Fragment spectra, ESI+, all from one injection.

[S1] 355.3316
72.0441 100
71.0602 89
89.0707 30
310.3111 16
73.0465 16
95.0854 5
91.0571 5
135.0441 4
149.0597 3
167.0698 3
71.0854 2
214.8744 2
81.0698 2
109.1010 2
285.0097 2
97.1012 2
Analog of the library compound (CCCCCCCCCCCCCCCCCC(=O)NC(CCCN)C(=O)O); mass difference -44.0262, -C2H4O. That gives C21H42N2O2 ([M+H]+). The scaffold is a hypothesis. Elutes at 15.2 min.
Assigned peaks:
- 71.0602 C3H7N2+
- 72.0441 C3H6NO+
- 81.0698 C6H9+
- 89.0707 C3H9N2O+
- 95.0854 C7H11+
- 97.1012 C7H13+
- 109.1010 C8H13+

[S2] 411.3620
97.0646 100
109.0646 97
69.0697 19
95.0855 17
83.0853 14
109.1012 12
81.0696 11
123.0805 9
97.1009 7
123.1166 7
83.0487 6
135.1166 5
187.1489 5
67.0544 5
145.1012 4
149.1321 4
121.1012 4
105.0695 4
Likely formula C29H46O ([M+H]+, ion C29H47O+). Likely class: Steroids and steroid derivatives. Estimated probability 0.97. Elutes at 15.3 min.
Assigned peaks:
- 67.0544 C5H7+
- 69.0697 C5H9+
- 81.0696 C6H9+
- 83.0487 C5H7O+
- 83.0853 C6H11+
- 95.0855 C7H11+
- 97.0646 C6H9O+
- 97.1009 C7H13+
- 105.0695 C8H9+
- 109.0646 C7H9O+
- 109.1012 C8H13+
- 121.1012 C9H13+
- 123.0805 C8H11O+
- 123.1166 C9H15+
- 135.1166 C10H15+
- 145.1012 C11H13+
- 149.1321 C11H17+
Structure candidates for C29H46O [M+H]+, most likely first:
- Stigmasta-4,22-dien-3-one, CCC(C=CC(C)C1CCC2C3CCC4=CC(=O)CCC4(C)C3CCC12C)C(C)C 0.21
- C=C(CCC(C)C1CCC2C3CCC4=CC(=O)CCC4(C)C3CCC12C)C(C)CC 0.03
- other 0.76

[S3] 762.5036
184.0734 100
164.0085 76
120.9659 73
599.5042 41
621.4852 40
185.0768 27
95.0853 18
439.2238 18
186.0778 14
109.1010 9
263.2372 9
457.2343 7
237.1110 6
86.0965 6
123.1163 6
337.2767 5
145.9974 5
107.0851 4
The ion is C41H74NNaO8P+. Likely class: Glycerophospholipids. Estimated probability 0.94. Elutes at 15.3 min.
Assigned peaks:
- 86.0965 C5H12N+
- 95.0853 C7H11+
- 107.0851 C8H11+
- 109.1010 C8H13+
- 123.1163 C9H15+
- 145.9974 C2H6NNaO3P+
- 164.0085 C2H8NNaO4P+
- 237.1110 C13H17O4+
- 263.2372 C18H31O+
- 439.2238 C23H36O6P+
- 457.2343 C23H38O7P+
- 599.5042 C39H67O4+ loss of C2H7NNaO4P

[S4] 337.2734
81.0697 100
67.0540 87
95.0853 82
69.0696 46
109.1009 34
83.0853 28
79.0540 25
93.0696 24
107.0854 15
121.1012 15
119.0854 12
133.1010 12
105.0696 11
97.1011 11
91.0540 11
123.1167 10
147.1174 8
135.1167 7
The ion is C21H37O3+. Estimated probability 1.00. Elutes at 15.4 min.
Assigned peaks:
- 67.0540 C5H7+
- 69.0696 C5H9+
- 79.0540 C6H7+
- 81.0697 C6H9+
- 83.0853 C6H11+
- 91.0540 C7H7+
- 93.0696 C7H9+
- 95.0853 C7H11+
- 97.1011 C7H13+
- 105.0696 C8H9+
- 107.0854 C8H11+
- 109.1009 C8H13+
- 119.0854 C9H11+
- 121.1012 C9H13+
- 123.1167 C9H15+
- 133.1010 C10H13+
- 135.1167 C10H15+
- 147.1174 C11H15+ loss of C10H22O3

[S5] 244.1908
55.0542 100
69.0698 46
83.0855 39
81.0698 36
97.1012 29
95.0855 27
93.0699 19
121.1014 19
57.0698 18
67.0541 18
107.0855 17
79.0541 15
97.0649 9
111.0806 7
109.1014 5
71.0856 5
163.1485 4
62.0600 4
The ion is C13H26NO3+. Estimated probability 1.00. Elutes at 15.4 min.
Assigned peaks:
- 55.0542 C4H7+ loss of C9H19NO3
- 57.0698 C4H9+ loss of C9H17NO3
- 62.0600 C2H8NO+ loss of C11H18O2
- 67.0541 C5H7+ loss of C8H19NO3
- 69.0698 C5H9+ loss of C8H17NO3
- 71.0856 C5H11+ loss of C8H15NO3
- 79.0541 C6H7+ loss of C7H19NO3
- 81.0698 C6H9+ loss of C7H17NO3
- 83.0855 C6H11+ loss of C7H15NO3
- 93.0699 C7H9+ loss of C6H17NO3
- 95.0855 C7H11+ loss of C6H15NO3
- 97.0649 C6H9O+ loss of C7H17NO2
- 97.1012 C7H13+ loss of C6H13NO3
- 107.0855 C8H11+ loss of C5H15NO3
- 109.1014 C8H13+ loss of C5H13NO3
- 111.0806 C7H11O+ loss of C6H15NO2
- 121.1014 C9H13+ loss of C4H13NO3
- 163.1485 C12H19+ loss of CH7NO3

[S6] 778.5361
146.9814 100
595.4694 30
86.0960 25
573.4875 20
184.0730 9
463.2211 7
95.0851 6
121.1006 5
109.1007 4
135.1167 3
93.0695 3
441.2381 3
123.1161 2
Likely formula C42H78NO8P ([M+Na]+, ion C42H78NNaO8P+). Likely class: Glycerophospholipids. Estimated probability 0.92. Elutes at 15.5 min.
Assigned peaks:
- 86.0960 C5H12N+
- 95.0851 C7H11+
- 121.1006 C9H13+
- 146.9814 C2H5NaO4P+
- 463.2211 C23H37NaO6P+
- 573.4875 C37H65O4+

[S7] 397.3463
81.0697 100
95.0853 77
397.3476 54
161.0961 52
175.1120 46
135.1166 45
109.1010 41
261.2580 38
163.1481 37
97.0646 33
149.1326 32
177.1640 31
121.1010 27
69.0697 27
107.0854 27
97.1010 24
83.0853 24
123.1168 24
Likely formula C28H44O ([M+H]+, ion C28H45O+). Estimated probability 0.73. Elutes at 15.6 min.
Assigned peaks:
- 69.0697 C5H9+
- 81.0697 C6H9+
- 83.0853 C6H11+
- 95.0853 C7H11+
- 97.0646 C6H9O+
- 97.1010 C7H13+
- 107.0854 C8H11+
- 109.1010 C8H13+
- 121.1010 C9H13+
- 123.1168 C9H15+
- 135.1166 C10H15+
- 149.1326 C11H17+
- 161.0961 C11H13O+
- 163.1481 C12H19+
- 175.1120 C12H15O+
- 177.1640 C13H21+
- 261.2580 C19H33+ loss of C9H12O
- 397.3476 C28H45O+ precursor
Structure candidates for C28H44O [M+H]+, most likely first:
- campesta-3,5-dien-7-one, CC(C)C(C)CCC(C)C1CCC2C3C(=O)C=C4C=CCCC4(C)C3CCC12C 0.10
- other 0.90

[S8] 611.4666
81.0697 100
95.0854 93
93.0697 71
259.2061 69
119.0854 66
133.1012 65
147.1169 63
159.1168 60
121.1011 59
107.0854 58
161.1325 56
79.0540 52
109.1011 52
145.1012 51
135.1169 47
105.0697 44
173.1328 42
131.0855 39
The ion is C39H63O5+. Estimated probability 0.99. Elutes at 15.8 min.
Assigned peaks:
- 79.0540 C6H7+
- 81.0697 C6H9+
- 93.0697 C7H9+
- 95.0854 C7H11+
- 105.0697 C8H9+
- 107.0854 C8H11+
- 109.1011 C8H13+
- 119.0854 C9H11+
- 121.1011 C9H13+
- 131.0855 C10H11+
- 133.1012 C10H13+
- 135.1169 C10H15+
- 145.1012 C11H13+
- 147.1169 C11H15+
- 159.1168 C12H15+
- 161.1325 C12H17+
- 173.1328 C13H17+
- 259.2061 C18H27O+

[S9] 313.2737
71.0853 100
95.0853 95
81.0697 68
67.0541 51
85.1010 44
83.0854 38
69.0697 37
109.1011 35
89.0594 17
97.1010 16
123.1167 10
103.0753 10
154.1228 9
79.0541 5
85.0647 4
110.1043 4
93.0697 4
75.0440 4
The ion is C19H37O3+. Likely class: Glycerolipids. Estimated probability 1.00. Elutes at 15.9 min.
Assigned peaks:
- 67.0541 C5H7+
- 69.0697 C5H9+
- 71.0853 C5H11+
- 79.0541 C6H7+
- 81.0697 C6H9+
- 83.0854 C6H11+
- 85.0647 C5H9O+
- 85.1010 C6H13+
- 95.0853 C7H11+
- 97.1010 C7H13+
- 103.0753 C5H11O2+
- 109.1011 C8H13+
- 123.1167 C9H15+ loss of C10H22O3

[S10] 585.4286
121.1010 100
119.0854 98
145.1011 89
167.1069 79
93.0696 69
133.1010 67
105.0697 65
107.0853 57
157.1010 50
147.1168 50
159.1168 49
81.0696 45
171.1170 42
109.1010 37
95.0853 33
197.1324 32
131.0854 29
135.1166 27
[M+H]+ of C40H56O3. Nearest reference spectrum Antheraxanthin, CC(C=CC=C(C)C=CC1=C(C)CC(O)CC1(C)C)=CC=CC=C(C)C=CC=C(C)C=CC12OC1(C)CC(O)CC2(C)C; the fit is partial, so an isomer is as likely. Compound class: Lipids and lipid-like molecules > Prenol lipids. Elutes at 16.0 min.
Assigned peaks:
- 93.0696 C7H9+
- 95.0853 C7H11+
- 105.0697 C8H9+
- 107.0853 C8H11+
- 109.1010 C8H13+
- 119.0854 C9H11+
- 121.1010 C9H13+
- 131.0854 C10H11+
- 133.1010 C10H13+
- 135.1166 C10H15+
- 145.1011 C11H13+
- 147.1168 C11H15+
- 157.1010 C12H13+
- 159.1168 C12H15+
- 171.1170 C13H15+
- 197.1324 C15H17+

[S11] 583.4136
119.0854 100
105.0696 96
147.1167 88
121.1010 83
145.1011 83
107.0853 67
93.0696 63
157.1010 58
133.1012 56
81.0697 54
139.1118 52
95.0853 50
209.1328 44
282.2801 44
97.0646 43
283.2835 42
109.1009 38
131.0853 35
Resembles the [M+H]+ spectrum of Astaxanthin (CC(C=CC=C(C)C=CC1C(C)C(=O)C(=O)CC1(C)C)=CC=CC=C(C)C=CC=C(C)C=CC1C(C)C(=O)C(=O)CC1(C)C, m/z 597.3938); the precursor differs by +H2 -O. That gives C40H54O3 ([M+H]+). The scaffold is a hypothesis. Elutes at 16.0 min.
Assigned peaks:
- 81.0697 C6H9+
- 93.0696 C7H9+
- 95.0853 C7H11+
- 97.0646 C6H9O+
- 105.0696 C8H9+
- 107.0853 C8H11+
- 109.1009 C8H13+
- 119.0854 C9H11+
- 121.1010 C9H13+
- 131.0853 C10H11+
- 133.1012 C10H13+
- 145.1011 C11H13+
- 147.1167 C11H15+
- 157.1010 C12H13+
- 209.1328 C16H17+

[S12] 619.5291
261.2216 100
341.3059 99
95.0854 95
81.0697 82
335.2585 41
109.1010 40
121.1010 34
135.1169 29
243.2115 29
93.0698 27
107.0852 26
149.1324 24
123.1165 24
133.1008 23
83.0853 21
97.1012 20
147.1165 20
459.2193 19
Likely formula C39H70O5 ([M+H]+, ion C39H71O5+). Likely class: Glycerolipids. Estimated probability 0.99. Elutes at 16.4 min.
Assigned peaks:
- 81.0697 C6H9+
- 83.0853 C6H11+
- 93.0698 C7H9+
- 95.0854 C7H11+
- 97.1012 C7H13+
- 107.0852 C8H11+
- 109.1010 C8H13+
- 121.1010 C9H13+
- 123.1165 C9H15+
- 133.1008 C10H13+
- 135.1169 C10H15+
- 147.1165 C11H15+
- 149.1324 C11H17+
- 261.2216 C18H29O+
- 335.2585 C21H35O3+
- 341.3059 C21H41O3+

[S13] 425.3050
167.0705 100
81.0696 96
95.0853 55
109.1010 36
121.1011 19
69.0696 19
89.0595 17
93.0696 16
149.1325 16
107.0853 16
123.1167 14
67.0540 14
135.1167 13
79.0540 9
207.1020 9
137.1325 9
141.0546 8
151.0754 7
Likely formula C28H40O3 ([M+H]+, ion C28H41O3+). Likely class: Prenol lipids. Estimated probability 0.91. Elutes at 16.5 min.
Assigned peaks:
- 67.0540 C5H7+
- 69.0696 C5H9+
- 79.0540 C6H7+
- 81.0696 C6H9+
- 93.0696 C7H9+
- 95.0853 C7H11+
- 107.0853 C8H11+
- 109.1010 C8H13+
- 121.1011 C9H13+
- 123.1167 C9H15+
- 135.1167 C10H15+
- 137.1325 C10H17+
- 141.0546 C7H9O3+
- 149.1325 C11H17+
- 151.0754 C9H11O2+
- 167.0705 C9H11O3+
- 207.1020 C12H15O3+
Structure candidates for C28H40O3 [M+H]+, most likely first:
- COC1=CC(=O)C(C)=C(CC=C(C)CCC=C(C)CCC=C(C)CCC=C(C)C)C1=O 0.45
- COC1=CC(=O)C(CC=C(C)CCC=C(C)CCC=C(C)CCC=C(C)C)=C(C)C1=O (in silico) 0.03
- other 0.52

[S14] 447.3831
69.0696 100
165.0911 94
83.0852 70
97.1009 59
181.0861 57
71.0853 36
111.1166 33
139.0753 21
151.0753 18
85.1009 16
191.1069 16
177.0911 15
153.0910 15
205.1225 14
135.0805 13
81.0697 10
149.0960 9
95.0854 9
Ion formula probably C29H51O3+. This ion alone may not settle the call. Estimated probability 0.86. Elutes at 16.6 min.
Assigned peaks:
- 69.0696 C5H9+
- 71.0853 C5H11+
- 81.0697 C6H9+
- 83.0852 C6H11+
- 85.1009 C6H13+
- 95.0854 C7H11+
- 97.1009 C7H13+
- 111.1166 C8H15+
- 135.0805 C9H11O+
- 139.0753 C8H11O2+
- 149.0960 C10H13O+
- 151.0753 C9H11O2+
- 153.0910 C9H13O2+
- 165.0911 C10H13O2+
- 177.0911 C11H13O2+
- 181.0861 C10H13O3+
- 191.1069 C12H15O2+
- 205.1225 C13H17O2+

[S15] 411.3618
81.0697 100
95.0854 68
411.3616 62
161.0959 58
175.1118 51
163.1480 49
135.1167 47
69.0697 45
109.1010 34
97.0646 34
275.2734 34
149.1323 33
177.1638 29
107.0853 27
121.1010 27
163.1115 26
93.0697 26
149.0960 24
Likely formula C29H46O ([M+H]+, ion C29H47O+). Likely class: Steroids and steroid derivatives. Estimated probability 0.70. Elutes at 16.7 min.
Assigned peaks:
- 69.0697 C5H9+
- 81.0697 C6H9+
- 93.0697 C7H9+
- 95.0854 C7H11+
- 97.0646 C6H9O+
- 107.0853 C8H11+
- 109.1010 C8H13+
- 121.1010 C9H13+
- 135.1167 C10H15+
- 149.0960 C10H13O+
- 149.1323 C11H17+
- 161.0959 C11H13O+
- 163.1115 C11H15O+
- 163.1480 C12H19+
- 175.1118 C12H15O+
- 177.1638 C13H21+
- 275.2734 C20H35+ loss of C9H12O
- 411.3616 C29H47O+ precursor
Structure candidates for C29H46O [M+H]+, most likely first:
- Stigmasta-4,6-dien-3-one, CCC(CCC(C)C1CCC2C3C=CC4=CC(=O)CCC4(C)C3CCC12C)C(C)C 0.28
- Stigmasta-3,5-dien-7-one, CCC(CCC(C)C1CCC2C3C(=O)C=C4C=CCCC4(C)C3CCC12C)C(C)C 0.08
- 2,4-Methylene cholesterol, C=C1CC2(C)C(=CCC3C2CCC2(C)C(C(C)CCCC(C)C)CCC32)C(=C)C1O 0.03
- other 0.61

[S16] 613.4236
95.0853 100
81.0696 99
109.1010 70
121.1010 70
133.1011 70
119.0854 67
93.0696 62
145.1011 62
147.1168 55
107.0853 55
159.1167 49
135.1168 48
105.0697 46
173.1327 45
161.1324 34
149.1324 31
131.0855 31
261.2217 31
Ion formula probably C41H57O4+. Estimated probability 0.72. Elutes at 16.8 min.
Assigned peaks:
- 81.0696 C6H9+
- 93.0696 C7H9+
- 95.0853 C7H11+
- 105.0697 C8H9+
- 107.0853 C8H11+
- 109.1010 C8H13+
- 119.0854 C9H11+
- 121.1010 C9H13+
- 131.0855 C10H11+
- 133.1011 C10H13+
- 135.1168 C10H15+
- 145.1011 C11H13+
- 147.1168 C11H15+
- 149.1324 C11H17+
- 159.1167 C12H15+
- 161.1324 C12H17+
- 173.1327 C13H17+
- 261.2217 C18H29O+

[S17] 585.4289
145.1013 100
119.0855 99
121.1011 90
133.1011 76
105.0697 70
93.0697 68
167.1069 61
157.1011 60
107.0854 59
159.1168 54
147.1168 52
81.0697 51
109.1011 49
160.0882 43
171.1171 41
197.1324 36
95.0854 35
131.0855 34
C40H56O3, [M+H]+: Antheraxanthin or an isomer (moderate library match). CC(C=CC=C(C)C=CC1=C(C)CC(O)CC1(C)C)=CC=CC=C(C)C=CC=C(C)C=CC12OC1(C)CC(O)CC2(C)C. (Lipids and lipid-like molecules > Prenol lipids). Elutes at 16.8 min.
Assigned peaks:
- 93.0697 C7H9+
- 95.0854 C7H11+
- 105.0697 C8H9+
- 107.0854 C8H11+
- 109.1011 C8H13+
- 119.0855 C9H11+
- 121.1011 C9H13+
- 131.0855 C10H11+
- 133.1011 C10H13+
- 145.1013 C11H13+
- 147.1168 C11H15+
- 157.1011 C12H13+
- 159.1168 C12H15+
- 171.1171 C13H15+
- 197.1324 C15H17+

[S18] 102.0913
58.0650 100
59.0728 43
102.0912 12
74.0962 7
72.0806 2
The ion is C5H12NO+. Likely class: Organonitrogen compounds. Estimated probability 0.97. Elutes at 16.8 min.
Assigned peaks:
- 58.0650 C3H8N+ loss of C2H4O
- 74.0962 C4H12N+ loss of CO
- 102.0912 C5H12NO+ precursor

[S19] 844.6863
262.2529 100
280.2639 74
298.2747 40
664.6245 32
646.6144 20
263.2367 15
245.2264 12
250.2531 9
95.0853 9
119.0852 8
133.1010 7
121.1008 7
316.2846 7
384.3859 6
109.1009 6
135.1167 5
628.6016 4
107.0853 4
Likely formula C48H93NO10 ([M+H]+, ion C48H94NO10+). Estimated probability 0.92. Elutes at 16.9 min.
Assigned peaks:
- 95.0853 C7H11+
- 107.0853 C8H11+
- 109.1009 C8H13+
- 119.0852 C9H11+
- 121.1008 C9H13+
- 133.1010 C10H13+
- 135.1167 C10H15+
- 245.2264 C18H29+
- 250.2531 C17H32N+
- 262.2529 C18H32N+
- 263.2367 C18H31O+
- 280.2639 C18H34NO+
- 298.2747 C18H36NO2+
- 316.2846 C18H38NO3+
- 646.6144 C42H80NO3+ loss of C6H14O7
- 664.6245 C42H82NO4+ loss of C6H12O6

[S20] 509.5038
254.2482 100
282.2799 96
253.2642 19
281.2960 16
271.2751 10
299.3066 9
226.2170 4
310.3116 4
Likely formula C32H64N2O2 ([M+H]+, ion C32H65N2O2+). Likely class: Fatty Acyls. Estimated probability 0.93. Elutes at 17.0 min.
Assigned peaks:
- 226.2170 C14H28NO+
- 253.2642 C16H33N2+
- 254.2482 C16H32NO+
- 271.2751 C16H35N2O+
- 282.2799 C18H36NO+
Structure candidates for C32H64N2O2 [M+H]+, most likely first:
- N-[2-(tetradecanoylamino)ethyl]hexadecanamide, CCCCCCCCCCCCCCCC(=O)NCCNC(=O)CCCCCCCCCCCCC 0.50
- other 0.50

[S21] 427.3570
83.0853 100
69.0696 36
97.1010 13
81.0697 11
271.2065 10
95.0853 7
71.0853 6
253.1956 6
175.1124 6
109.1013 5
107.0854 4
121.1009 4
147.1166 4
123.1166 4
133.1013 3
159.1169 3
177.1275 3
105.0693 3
Likely formula C29H46O2 ([M+H]+, ion C29H47O2+). Likely class: Steroids and steroid derivatives. Estimated probability 0.93. Elutes at 17.1 min.
Assigned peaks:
- 69.0696 C5H9+
- 71.0853 C5H11+
- 81.0697 C6H9+
- 83.0853 C6H11+
- 95.0853 C7H11+
- 97.1010 C7H13+
- 107.0854 C8H11+
- 109.1013 C8H13+
- 121.1009 C9H13+
- 123.1166 C9H15+
- 147.1166 C11H15+
- 175.1124 C12H15O+
- 253.1956 C19H25+ loss of C10H22O2
Structure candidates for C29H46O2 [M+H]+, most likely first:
- 6-Hydroxystigmasta-4,22-dien-3-one, CCC(C=CC(C)C1CCC2C3CC(O)C4=CC(=O)CCC4(C)C3CCC12C)C(C)C 0.10
- 7-Oxostigmasterol, CCC(C=CC(C)C1CCC2C3C(=O)C=C4CC(O)CCC4(C)C3CCC12C)C(C)C 0.10
- CCC(C=CC(C)C1CCC2C3CC(=O)C4CC5OC5CC4(C)C3CCC12C)C(C)C 0.07
- CCC(C=CC(C)C1CCC2C3CC=C4CC(O)CC(=O)C4(C)C3CCC12C)C(C)C 0.04
- other 0.69

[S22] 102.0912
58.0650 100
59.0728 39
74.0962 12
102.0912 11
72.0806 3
The ion is C5H12NO+. Likely class: Organonitrogen compounds. Estimated probability 0.97. Elutes at 17.2 min.
Assigned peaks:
- 58.0650 C3H8N+ loss of C2H4O
- 74.0962 C4H12N+ loss of CO
- 102.0912 C5H12NO+ precursor

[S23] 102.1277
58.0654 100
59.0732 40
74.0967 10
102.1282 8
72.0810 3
Likely formula C6H15N ([M+H]+, ion C6H16N+). Likely class: Organonitrogen compounds. Estimated probability 0.93. Elutes at 17.3 min.
Assigned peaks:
- 58.0654 C3H8N+ loss of C3H8
- 74.0967 C4H12N+ loss of C2H4
- 102.1282 C6H16N+ precursor
Structure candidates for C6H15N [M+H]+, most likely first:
- Triethylamine, CCN(CC)CC 0.32
- hexylamine, CCCCCCN 0.03
- other 0.65

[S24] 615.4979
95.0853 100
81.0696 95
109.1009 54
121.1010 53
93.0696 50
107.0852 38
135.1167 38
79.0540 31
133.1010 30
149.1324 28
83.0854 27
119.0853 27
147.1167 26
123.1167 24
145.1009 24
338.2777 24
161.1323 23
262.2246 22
Likely formula C39H66O5 ([M+H]+, ion C39H67O5+). Likely class: Glycerolipids. Estimated probability 0.91. Elutes at 17.9 min.
Assigned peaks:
- 79.0540 C6H7+
- 81.0696 C6H9+
- 83.0854 C6H11+
- 93.0696 C7H9+
- 95.0853 C7H11+
- 107.0852 C8H11+
- 109.1009 C8H13+
- 119.0853 C9H11+
- 121.1010 C9H13+
- 123.1167 C9H15+
- 133.1010 C10H13+
- 135.1167 C10H15+
- 145.1009 C11H13+
- 147.1167 C11H15+
- 149.1324 C11H17+
- 161.1323 C12H17+

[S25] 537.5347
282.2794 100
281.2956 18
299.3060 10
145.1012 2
Likely formula C34H68N2O2 ([M+H]+, ion C34H69N2O2+). Likely class: Fatty Acyls. Estimated probability 0.99. Elutes at 17.9 min.
Assigned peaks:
- 281.2956 C18H37N2+
- 282.2794 C18H36NO+
- 299.3060 C18H39N2O+
Structure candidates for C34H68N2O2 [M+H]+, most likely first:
- N-[2-(hexadecanoylamino)ethyl]hexadecanamide, CCCCCCCCCCCCCCCC(=O)NCCNC(=O)CCCCCCCCCCCCCCC 0.52
- other 0.48

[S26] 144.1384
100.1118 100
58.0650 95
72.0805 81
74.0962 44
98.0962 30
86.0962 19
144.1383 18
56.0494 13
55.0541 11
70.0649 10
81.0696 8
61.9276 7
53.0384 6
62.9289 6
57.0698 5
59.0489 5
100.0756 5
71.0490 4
Likely formula C8H17NO ([M+H]+, ion C8H18NO+). Estimated probability 0.90. Elutes at 18.2 min.
Assigned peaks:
- 53.0384 C4H5+ loss of C4H13NO
- 55.0541 C4H7+ loss of C4H11NO
- 56.0494 C3H6N+ loss of C5H12O
- 57.0698 C4H9+ loss of C4H9NO
- 58.0650 C3H8N+ loss of C5H10O
- 59.0489 C3H7O+ loss of C5H11N
- 70.0649 C4H8N+ loss of C4H10O
- 71.0490 C4H7O+ loss of C4H11N
- 72.0805 C4H10N+ loss of C4H8O
- 74.0962 C4H12N+ loss of C4H6O
- 81.0696 C6H9+ loss of C2H9NO
- 86.0962 C5H12N+ loss of C3H6O
- 98.0962 C6H12N+ loss of C2H6O
- 100.0756 C5H10NO+ loss of C3H8
- 100.1118 C6H14N+ loss of C2H4O
- 144.1383 C8H18NO+ precursor
Structure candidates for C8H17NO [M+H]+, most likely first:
- 3-(diethylamino)butan-2-one, CCN(CC)C(C)C(C)=O 0.26
- other 0.74

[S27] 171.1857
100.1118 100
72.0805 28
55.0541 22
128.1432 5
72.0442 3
The ion is C10H23N2+. Estimated probability 1.00. Elutes at 18.2 min.
Assigned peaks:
- 55.0541 C4H7+ loss of C6H16N2
- 72.0805 C4H10N+ loss of C6H13N
- 100.1118 C6H14N+ loss of C4H9N
- 128.1432 C8H18N+ loss of C2H5N

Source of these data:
Species: Piper
Mass spectrometer: Orbitrap ID-X
Preparation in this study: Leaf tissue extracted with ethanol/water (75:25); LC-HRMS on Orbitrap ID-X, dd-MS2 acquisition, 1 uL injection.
Material: leaf
Method: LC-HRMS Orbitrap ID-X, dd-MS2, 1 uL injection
Extract: ethanol/water 75:25
Project: Piper Plants LC-HRMS Screening
